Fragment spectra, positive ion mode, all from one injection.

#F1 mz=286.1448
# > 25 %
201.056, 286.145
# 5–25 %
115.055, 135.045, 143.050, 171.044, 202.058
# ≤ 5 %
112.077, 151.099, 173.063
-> Neutral formula C17H19NO3 ([M+H]+); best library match Piperine, SMILES O=C(C=CC=Cc1ccc2c(c1)OCO2)N1CCCCC1. A positional isomer or stereoisomer could give the same spectrum. Belongs to Alkaloids and derivatives. Observed at 348 s.
Peaks:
  m/z 112.077 C6H10NO+ (piece *C(=O)N1CCCCC1)
  m/z 115.055 C9H7+ (loss of C8H13NO3)
  m/z 135.045 C8H7O2+ (loss of C9H13NO)
  m/z 143.050 C10H7O+ (loss of C7H13NO2)
  m/z 171.044 C11H7O2+ (loss of C6H13NO)
  m/z 201.056 C12H9O3+ (piece *C(=O)C=CC=Cc1ccc2c(c1)OCO2)
  m/z 286.145 C17H20NO3+ precursor

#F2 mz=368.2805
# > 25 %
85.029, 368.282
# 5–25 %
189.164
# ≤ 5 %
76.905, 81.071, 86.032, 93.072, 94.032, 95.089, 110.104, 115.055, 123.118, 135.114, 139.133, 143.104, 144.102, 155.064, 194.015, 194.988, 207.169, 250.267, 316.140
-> Ion formula C21H38NO4+; adduct and structure open. Class: Fatty Acyls. Estimated probability 0.98. Observed at 351 s.
Peaks:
  m/z 81.071 C6H9+
  m/z 85.029 C4H5O2+
  m/z 115.055 C9H7+
  m/z 123.118 C9H15+
  m/z 144.102 C7H14NO2+
  m/z 189.164 C14H21+ (loss of C7H17NO4)
  m/z 368.282 C21H38NO4+ precursor

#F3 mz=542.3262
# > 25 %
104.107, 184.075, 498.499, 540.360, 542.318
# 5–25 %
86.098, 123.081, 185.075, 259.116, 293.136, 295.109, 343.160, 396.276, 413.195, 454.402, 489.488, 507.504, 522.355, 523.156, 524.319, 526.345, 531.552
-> [M+H]+ of LPC 20:5, C28H48NO7P (rule-based lipid annotation). Observed at 360 s.
Peaks:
  m/z 86.098 C5H12N+
  m/z 104.107 C5H14NO+
  m/z 123.081 C8H11O+
  m/z 184.075 C5H15NO4P+
  m/z 293.136 C23H17+
  m/z 295.109 C15H20O4P+
  m/z 524.319 C28H47NO6P+ (loss of H2O)

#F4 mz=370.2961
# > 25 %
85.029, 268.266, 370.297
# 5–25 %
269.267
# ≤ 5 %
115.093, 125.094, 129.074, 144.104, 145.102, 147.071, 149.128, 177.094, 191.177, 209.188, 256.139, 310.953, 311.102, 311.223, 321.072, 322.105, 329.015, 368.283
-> Ion formula C21H40NO4+; adduct and structure open. Estimated probability 0.96. Observed at 377 s.
Peaks:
  m/z 85.029 C4H5O2+
  m/z 145.102 C11H13+
  m/z 268.266 C17H34NO+ (loss of C4H6O3)
  m/z 311.223 C18H31O4+ (loss of C3H9N)
  m/z 370.297 C21H40NO4+ precursor

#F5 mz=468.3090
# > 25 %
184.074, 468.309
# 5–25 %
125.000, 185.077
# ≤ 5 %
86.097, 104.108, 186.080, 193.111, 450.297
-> LPC 14:0, C22H46NO7P, [M+H]+; lysophosphatidylcholine by its class-specific fragments. Branching and the place of the chain on the backbone are not determined. Observed at 378 s.
Peaks:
  m/z 125.000 C2H6O4P+
  m/z 184.074 C5H15NO4P+

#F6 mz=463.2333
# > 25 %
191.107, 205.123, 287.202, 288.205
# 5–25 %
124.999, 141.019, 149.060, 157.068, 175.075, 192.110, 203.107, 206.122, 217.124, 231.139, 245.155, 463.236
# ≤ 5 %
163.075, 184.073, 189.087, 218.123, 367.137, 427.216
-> Ion formula C25H35O8+; adduct and structure open. Estimated probability 0.97. Observed at 378 s.
Peaks:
  m/z 141.019 C6H5O4+
  m/z 149.060 C9H9O2+
  m/z 191.107 C12H15O2+
  m/z 203.107 C13H15O2+
  m/z 205.123 C13H17O2+
  m/z 217.124 C14H17O2+
  m/z 231.139 C15H19O2+
  m/z 245.155 C16H21O2+
  m/z 287.202 C19H27O2+ (loss of C6H8O6)
  m/z 427.216 C25H31O6+ (loss of 2 H2O)
  m/z 463.236 C25H35O8+ precursor

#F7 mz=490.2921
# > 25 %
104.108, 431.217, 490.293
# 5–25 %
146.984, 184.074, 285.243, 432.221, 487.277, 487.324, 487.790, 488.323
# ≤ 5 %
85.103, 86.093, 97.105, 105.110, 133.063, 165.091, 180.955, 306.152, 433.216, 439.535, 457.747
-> Lipid LPC 14:0 (C22H46NO7P, [M+Na]+); chains and positions are not fixed. Estimated probability 0.95. Observed at 386 s.
Peaks:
  m/z 104.108 C5H14NO+
  m/z 146.984 C4H4O4P+
  m/z 165.091 C10H13O2+
  m/z 285.243 C17H33O3+
  m/z 431.217 C19H37NaO7P+ (loss of C3H9N)
  m/z 490.293 C22H46NNaO7P+ precursor

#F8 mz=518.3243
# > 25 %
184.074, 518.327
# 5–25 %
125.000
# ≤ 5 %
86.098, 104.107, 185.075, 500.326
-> lysophosphatidylcholine; LPC 18:3; C26H48NO7P; [M+H]+. Observed at 386 s.
Peaks:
  m/z 125.000 C2H6O4P+
  m/z 184.074 C5H15NO4P+
  m/z 518.327 C26H49NO7P+ precursor

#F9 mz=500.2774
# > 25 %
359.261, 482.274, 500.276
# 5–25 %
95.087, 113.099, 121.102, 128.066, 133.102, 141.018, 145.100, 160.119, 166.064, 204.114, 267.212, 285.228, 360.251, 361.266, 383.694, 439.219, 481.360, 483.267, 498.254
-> Fragments are those of a lysophosphatidylethanolamine. Mass fits LPE 20:5, C25H42NO7P, as [M+H]+. Observed at 395 s.
Peaks:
  m/z 121.102 C9H13+
  m/z 133.102 C10H13+
  m/z 141.018 C6H5O4+
  m/z 204.114 C13H16O2+•
  m/z 267.212 C20H27+
  m/z 359.261 C23H35O3+ (loss of C2H8NO4P)
  m/z 500.276 C25H43NO7P+ precursor

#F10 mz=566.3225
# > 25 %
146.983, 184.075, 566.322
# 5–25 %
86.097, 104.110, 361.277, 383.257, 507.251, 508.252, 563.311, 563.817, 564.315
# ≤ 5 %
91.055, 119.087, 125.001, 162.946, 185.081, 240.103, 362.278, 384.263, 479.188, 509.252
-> Ion formula C28H50NNaO7P+; adduct and structure open. Class: Glycerophospholipids. Estimated probability 1.00. Observed at 415 s.
Peaks:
  m/z 86.097 C5H12N+
  m/z 119.087 C9H11+
  m/z 146.983 C2H5NaO4P+
  m/z 240.103 C15H14NO2+
  m/z 361.277 C23H37O3+
  m/z 507.251 C25H41NaO7P+ (loss of C3H9N)

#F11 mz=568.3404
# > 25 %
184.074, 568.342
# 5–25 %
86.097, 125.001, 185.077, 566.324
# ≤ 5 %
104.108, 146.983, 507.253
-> Ion formula C30H51NO7P+; adduct and structure open. Class: Glycerophospholipids. Estimated probability 0.99. Observed at 417 s.
Peaks:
  m/z 86.097 C5H12N+
  m/z 125.001 C2H6O4P+
  m/z 184.074 C5H15NO4P+
  m/z 568.342 C30H51NO7P+ precursor

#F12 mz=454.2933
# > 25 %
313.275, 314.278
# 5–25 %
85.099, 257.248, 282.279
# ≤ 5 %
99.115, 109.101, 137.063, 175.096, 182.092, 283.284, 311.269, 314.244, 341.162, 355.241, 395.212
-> [M+H]+ of LPE 16:0, C21H44NO7P (rule-based lipid annotation). Observed at 426 s.
Peaks:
  m/z 257.248 C16H33O2+ (loss of C5H12NO5P)
  m/z 282.279 C18H36NO+ (loss of C3H9O6P)
  m/z 313.275 C19H37O3+ (loss of C2H8NO4P)

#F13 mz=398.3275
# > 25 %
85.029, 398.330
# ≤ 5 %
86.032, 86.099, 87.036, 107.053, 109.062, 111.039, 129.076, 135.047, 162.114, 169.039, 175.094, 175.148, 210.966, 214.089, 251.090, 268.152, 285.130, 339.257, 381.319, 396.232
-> Ion formula C23H44NO4+; adduct and structure open. Estimated probability 0.95. Observed at 427 s.
Peaks:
  m/z 85.029 C4H5O2+
  m/z 162.114 C7H16NO3+
  m/z 339.257 C20H35O4+ (loss of C3H9N)
  m/z 398.330 C23H44NO4+ precursor

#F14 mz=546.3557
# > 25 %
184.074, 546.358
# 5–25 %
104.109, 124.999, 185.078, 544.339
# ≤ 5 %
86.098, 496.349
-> lysophosphatidylcholine; LPC 20:3; C28H52NO7P; [M+H]+. Double-bond position and branching are not determined. Observed at 437 s.
Peaks:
  m/z 104.109 C5H14NO+
  m/z 184.074 C5H15NO4P+
  m/z 546.358 C28H53NO7P+ precursor

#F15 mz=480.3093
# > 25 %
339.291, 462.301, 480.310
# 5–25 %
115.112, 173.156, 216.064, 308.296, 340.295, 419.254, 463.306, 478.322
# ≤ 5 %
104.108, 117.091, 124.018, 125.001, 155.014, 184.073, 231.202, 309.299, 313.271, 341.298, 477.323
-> Lipid: LPE 18:1 (C23H46NO7P, [M+H]+). The chain is known only by its carbons and double bonds. Observed at 447 s.
Peaks:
  m/z 115.112 C7H15O+
  m/z 216.064 C5H15NO6P+
  m/z 308.296 C20H38NO+ (loss of C3H9O6P)
  m/z 339.291 C21H39O3+ (loss of C2H8NO4P)
  m/z 462.301 C23H45NO6P+ (loss of H2O)
  m/z 480.310 C23H47NO7P+ precursor

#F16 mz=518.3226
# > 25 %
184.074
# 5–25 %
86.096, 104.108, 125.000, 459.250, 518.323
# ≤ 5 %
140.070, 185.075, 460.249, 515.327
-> Ion formula C24H50NNaO7P+; adduct and structure open. Class: Glycerophospholipids. Estimated probability 1.00. Observed at 447 s.
Peaks:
  m/z 86.096 C5H12N+
  m/z 104.108 C5H14NO+
  m/z 459.250 C21H41NaO7P+ (loss of C3H9N)
  m/z 518.323 C24H50NNaO7P+ precursor

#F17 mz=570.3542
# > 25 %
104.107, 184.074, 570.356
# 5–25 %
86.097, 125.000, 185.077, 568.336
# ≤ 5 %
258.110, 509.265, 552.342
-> Lipid: LPC 22:5 (C30H52NO7P, [M+H]+). Observed at 447 s.
Peaks:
  m/z 86.097 C5H12N+
  m/z 104.107 C5H14NO+
  m/z 125.000 C2H6O4P+
  m/z 184.074 C5H15NO4P+
  m/z 570.356 C30H53NO7P+ precursor

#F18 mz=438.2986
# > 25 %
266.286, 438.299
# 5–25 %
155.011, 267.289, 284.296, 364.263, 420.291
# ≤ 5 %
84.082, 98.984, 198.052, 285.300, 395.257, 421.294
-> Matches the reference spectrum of LPE O-16:1: C21H44NO6P, ion [M+H]+. Double-bond position and branching are not determined. Compound class: ether lysophosphatidylethanolamine. Observed at 449 s.
Peaks:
  m/z 84.082 C5H10N+
  m/z 98.984 H4O4P+
  m/z 155.011 C3H8O5P+
  m/z 266.286 C18H36N+ (loss of C3H9O6P)
  m/z 284.296 C18H38NO+ (loss of C3H7O5P)
  m/z 364.263 C18H39NO4P+ (loss of C3H6O2)
  m/z 420.291 C21H43NO5P+ (loss of H2O)
  m/z 438.299 C21H45NO6P+ precursor

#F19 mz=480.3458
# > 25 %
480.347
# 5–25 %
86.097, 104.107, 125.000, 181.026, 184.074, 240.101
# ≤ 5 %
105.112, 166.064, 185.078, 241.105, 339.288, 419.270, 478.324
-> Likely formula C24H50NO6P ([M+H]+, ion C24H51NO6P+). Class: Glycerophospholipids. Estimated probability 0.99. Observed at 457 s.
Peaks:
  m/z 86.097 C5H12N+
  m/z 104.107 C5H14NO+
  m/z 125.000 C2H6O4P+
  m/z 166.064 C5H13NO3P+
  m/z 181.026 C5H10O5P+
  m/z 184.074 C5H15NO4P+
  m/z 240.101 C8H19NO5P+
  m/z 480.347 C24H51NO6P+ precursor

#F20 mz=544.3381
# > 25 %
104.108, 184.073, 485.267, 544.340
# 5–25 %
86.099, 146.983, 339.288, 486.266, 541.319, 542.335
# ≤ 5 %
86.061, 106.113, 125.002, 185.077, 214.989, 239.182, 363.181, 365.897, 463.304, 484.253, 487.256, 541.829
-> Likely formula C26H52NO7P ([M+Na]+, ion C26H52NNaO7P+). Class: Glycerophospholipids. Estimated probability 0.94. Observed at 457 s.
Peaks:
  m/z 86.061 C4H8NO+
  m/z 104.108 C5H14NO+
  m/z 146.983 C2H5NaO4P+
  m/z 239.182 C18H23+
  m/z 339.288 C19H40NaO3+
  m/z 485.267 C23H43NaO7P+ (loss of C3H9N)

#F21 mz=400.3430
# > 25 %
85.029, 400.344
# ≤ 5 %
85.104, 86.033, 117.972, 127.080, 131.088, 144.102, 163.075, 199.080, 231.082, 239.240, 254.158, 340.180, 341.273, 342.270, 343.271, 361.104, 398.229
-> Fragments are those of a acylcarnitine. Mass fits CAR 16:0, C23H45NO4, as [M+H]+. The spectrum gives chain length, not branching or attachment site. Observed at 459 s.
Peaks:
  m/z 85.029 C4H5O2+
  m/z 144.102 C7H14NO2+
  m/z 400.344 C23H46NO4+ precursor

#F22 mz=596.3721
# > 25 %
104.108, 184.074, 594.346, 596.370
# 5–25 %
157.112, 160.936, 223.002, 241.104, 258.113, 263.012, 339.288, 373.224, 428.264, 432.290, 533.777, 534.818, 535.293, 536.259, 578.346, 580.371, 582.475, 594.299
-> Lipid: LPC 24:6 (C32H54NO7P, [M+H]+). Observed at 460 s.
Peaks:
  m/z 104.108 C5H14NO+
  m/z 184.074 C5H15NO4P+
  m/z 223.002 C6H8O7P+
  m/z 241.104 C19H13+
  m/z 596.370 C32H55NO7P+ precursor

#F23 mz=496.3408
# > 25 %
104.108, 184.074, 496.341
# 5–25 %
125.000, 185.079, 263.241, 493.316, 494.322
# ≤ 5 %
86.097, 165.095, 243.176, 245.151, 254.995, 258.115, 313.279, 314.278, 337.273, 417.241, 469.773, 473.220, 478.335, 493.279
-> Fragments are those of a lysophosphatidylcholine. Mass fits LPC 16:0, C24H50NO7P, as [M+H]+. Branching and the place of the chain on the backbone are not determined. Observed at 461 s.
Peaks:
  m/z 86.097 C5H12N+
  m/z 104.108 C5H14NO+
  m/z 125.000 C2H6O4P+
  m/z 184.074 C5H15NO4P+
  m/z 337.273 C21H37O3+ (loss of C3H14NO4P)
  m/z 496.341 C24H51NO7P+ precursor

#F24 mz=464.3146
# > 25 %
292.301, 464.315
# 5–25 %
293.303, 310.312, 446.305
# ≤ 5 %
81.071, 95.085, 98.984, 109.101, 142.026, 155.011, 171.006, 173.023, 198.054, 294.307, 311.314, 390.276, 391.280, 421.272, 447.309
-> Likely formula C23H46NO6P ([M+H]+, ion C23H47NO6P+). Class: Glycerophospholipids. Estimated probability 0.98. Observed at 463 s.
Ranked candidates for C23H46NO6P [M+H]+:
  CCCCCC=CCC=CCCCCCCCCNCCOP(=O)(O)OCC(O)CO (in silico) 0.14
  something else 0.86
Peaks:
  m/z 98.984 H4O4P+
  m/z 155.011 C3H8O5P+
  m/z 198.054 C5H13NO5P+
  m/z 292.301 C20H38N+ (loss of C3H9O6P)
  m/z 310.312 C20H40NO+ (loss of C3H7O5P)
  m/z 390.276 C20H41NO4P+ (loss of C3H6O2)
  m/z 446.305 C23H45NO5P+ (loss of H2O)
  m/z 464.315 C23H47NO6P+ precursor

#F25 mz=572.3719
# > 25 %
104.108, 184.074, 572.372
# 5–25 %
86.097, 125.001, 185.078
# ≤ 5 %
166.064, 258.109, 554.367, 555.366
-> LPC 22:4, C30H54NO7P, [M+H]+; lysophosphatidylcholine by its class-specific fragments. The chain is known only by its carbons and double bonds. Observed at 464 s.
Peaks:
  m/z 86.097 C5H12N+
  m/z 104.108 C5H14NO+
  m/z 125.001 C2H6O4P+
  m/z 184.074 C5H15NO4P+
  m/z 554.367 C30H53NO6P+ (loss of H2O)
  m/z 572.372 C30H55NO7P+ precursor

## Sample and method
Organism or sample type: Homo sapiens
MS platform: maXis 4G
Study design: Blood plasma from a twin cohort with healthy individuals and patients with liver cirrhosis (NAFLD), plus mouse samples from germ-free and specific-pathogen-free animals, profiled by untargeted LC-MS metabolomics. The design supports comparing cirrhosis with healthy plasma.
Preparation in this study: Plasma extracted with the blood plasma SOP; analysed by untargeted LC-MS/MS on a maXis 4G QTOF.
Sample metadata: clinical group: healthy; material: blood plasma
Data set: Nobel twin study blood plasma
